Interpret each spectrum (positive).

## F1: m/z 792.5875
184.0735;18% "C5H15NO4P+"
339.2888;1%
605.5522;7% "C39H73O4+ (loss of C7H10NO3P)"
606.5525;1%
607.5566;4%
649.5203;34%
650.5225;3%
651.5254;22%
734.5670;4%
790.0593;1%
790.5540;12%
792.5801;100%
What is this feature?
ether phosphatidylcholine; PC O-38:6; C46H82NO7P; [M+H]+. It comes off at 382 s.

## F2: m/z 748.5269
184.0739;39% "C5H15NO4P+"
185.0769;10%
186.0775;4%
201.1647;2%
292.2981;4%
305.2845;2%
359.2591;100% "C23H35O3+"
361.2749;16% "C23H37O3+"
385.2746;2%
388.2612;11% "C20H39NO4P+"
390.2773;62%
464.3148;3%
482.2661;9% "C25H41NO6P+"
575.5043;37% "C37H67O4+ (loss of C6H8NO3P)"
600.5076;5%
601.5110;4%
602.5129;23%
607.5083;47%
716.5540;44%
730.5164;5% "C43H73NO6P+ (loss of H2O)"
743.5353;26%
743.6042;10%
746.1465;4%
Annotation?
Composition C43H75NO7P+; not identified further. Class: Glycerophospholipids. It comes off at 380 s.

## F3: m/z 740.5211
203.1794;3%
239.2369;2%
269.2267;2%
313.2738;22% "C19H37O3+"
330.2793;3%
361.2736;2%
367.2846;2%
436.2815;1%
454.2919;2%
597.5965;2%
599.5017;100% "C39H67O4+ (loss of C2H8NO4P)"
601.1055;3%
725.5305;1%
738.1636;2%
740.5212;57% "C41H75NO8P+ (precursor)"
Identity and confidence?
Lipid: PE 36:4 (C41H74NO8P, [M+H]+). It comes off at 378 s.

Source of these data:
Organism or sample type: Mus musculus
Sex: male
Method: QTOF positive mode
Time: 1 year old
Material: retinal tissue
Dataset: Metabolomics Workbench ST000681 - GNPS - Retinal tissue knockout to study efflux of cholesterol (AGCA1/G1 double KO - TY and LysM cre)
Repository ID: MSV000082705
